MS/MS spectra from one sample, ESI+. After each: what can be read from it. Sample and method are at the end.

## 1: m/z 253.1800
strong (>30%): 253.181 [C15H25O3+ precursor] 221.154 203.143 193.101 161.133 [C12H17+ (loss of C3H8O3)] 159.117 [C12H15+ (loss of C3H10O3)] 147.080 133.101 [C10H13+ (loss of C5H12O3)] 119.086 [C9H11+ (loss of C6H14O3)] 109.101 [C8H13+ (loss of C7H12O3)] 107.086 [C8H11+ (loss of C7H14O3)] 105.070 [C8H9+ (loss of C7H16O3)] 95.086 [C7H11+ (loss of C8H14O3)] 93.070 [C7H9+ (loss of C8H16O3)] 81.070 [C6H9+ (loss of C9H16O3)]
medium (5-30%): 235.170 [C15H23O2+ (loss of H2O)] 193.159 [C13H21O+ (loss of C2H4O2)] 185.132 175.148 [C13H19+ (loss of C2H6O3)] 175.112 [C12H15O+ (loss of C3H10O2)] 161.097 147.117 [C11H15+ (loss of C4H10O3)] 127.075 [C7H11O2+ (loss of C8H14O)] 121.101 [C9H13+ (loss of C6H12O3)] 109.065 [C7H9O+ (loss of C8H16O2)] 97.065 [C6H9O+ (loss of C9H16O2)] 91.054 [C7H7+ (loss of C8H18O3)] 85.065 [C5H9O+ (loss of C10H16O2)]
Identity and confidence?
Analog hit: 5-hydroxyculmorin | CC1(C)C(O)CCC2(C)C3C(O)CC2(C)C(O)C31 | [M+H-H2O]+ | delta +15.9949 | +O. That gives C15H25O3+. Treat the relationship as a lead only. Elutes at 619 s.

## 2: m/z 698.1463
strong (>30%): 324.094
medium (5-30%): 698.150 [C26H31F3N3O14S+ precursor] 680.136 [C26H29F3N3O13S+ (loss of H2O)] 606.117 [C23H23F3N3O13+ (loss of C3H8OS)] 534.971 532.098 458.079 398.113 308.062 284.026 167.056 [C5H11O6+] 149.045 [C5H9O5+] 91.058 [C4H11S+]
weak (<5%): 250.075 [C9H16NO5S+]
Annotation?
Formula only (level 4): C26H30F3N3O14S, [M+H]+. Elutes at 629 s.

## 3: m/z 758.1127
strong (>30%): 758.121 [C31H23F3N7O11S+ precursor] 740.103 [C31H21F3N7O10S+ (loss of H2O)] 167.056 91.057 [C4H11S+]
medium (5-30%): 612.949 594.938 460.954 418.993 344.977 324.095 299.062 225.043 149.045 92.053 [C3H10NS+]
weak (<5%): 683.011 608.990 478.963 283.031 224.059 174.077 118.069 [C5H12NS+] 116.089
What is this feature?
Formula only (level 4): C31H22F3N7O11S, [M+H]+. Elutes at 631 s.

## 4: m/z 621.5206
strong (>30%): 172.133 [C9H18NO2+] 154.123 [C9H16NO+]
medium (5-30%): 436.378 [C27H50NO3+ (loss of C10H19NO2)] 418.368 [C27H48NO2+] 308.224 290.212 [C18H28NO2+] 273.185 [C18H25O2+] 255.174 [C18H23O+] 158.118 [C8H16NO2+] 109.101 [C8H13+]
weak (<5%): 186.148 [C10H20NO2+] 140.107 [C8H14NO+] 121.101 [C9H13+]
Best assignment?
The ion is best explained as C37H69N2O5+. Elutes at 699 s.

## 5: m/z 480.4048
strong (>30%): 444.386 282.280 [C18H36NO+ (loss of C11H18O3)] 198.149 [C11H20NO2+] 152.144 [C10H18N+] 135.117 [C10H15+]
medium (5-30%): 462.396 445.368 [C29H49O3+ (loss of H2O + NH3)] 427.356 [C29H47O2+ (loss of 2 H2O + NH3)] 426.373 [C29H48NO+ (loss of 3 H2O)] 317.038 265.253 [C18H33O+] 247.243 [C18H31+] 216.139 [C14H18NO+] 199.112 [C14H15O+] 180.139 [C11H18NO+] 157.101 [C12H13+] 153.128 [C10H17O+] 149.133 [C11H17+] 121.101 [C9H13+] 111.117 [C8H15+] 109.101 [C8H13+] 107.086 [C8H11+] 97.101 [C7H13+] 97.065 [C6H9O+] 95.086 [C7H11+] 93.070 [C7H9+] 83.086 [C6H11+] 81.070 [C6H9+]
What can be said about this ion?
The ion is C29H54NO4+. Confidence 0.95. Elutes at 713 s.

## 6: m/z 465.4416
strong (>30%): 210.186 [C13H24NO+]
medium (5-30%): 465.435 227.213 [C13H27N2O+] 201.169 200.165 [C11H22NO2+] 183.158 182.154 [C11H20NO+]
weak (<5%): 95.086 [C7H11+] 81.070 [C6H9+]
Annotation?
The ion is C29H57N2O2+. Confidence 0.96. Elutes at 719 s.

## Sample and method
Source given for the study: environmental samples
MS platform: Q Exactive
Study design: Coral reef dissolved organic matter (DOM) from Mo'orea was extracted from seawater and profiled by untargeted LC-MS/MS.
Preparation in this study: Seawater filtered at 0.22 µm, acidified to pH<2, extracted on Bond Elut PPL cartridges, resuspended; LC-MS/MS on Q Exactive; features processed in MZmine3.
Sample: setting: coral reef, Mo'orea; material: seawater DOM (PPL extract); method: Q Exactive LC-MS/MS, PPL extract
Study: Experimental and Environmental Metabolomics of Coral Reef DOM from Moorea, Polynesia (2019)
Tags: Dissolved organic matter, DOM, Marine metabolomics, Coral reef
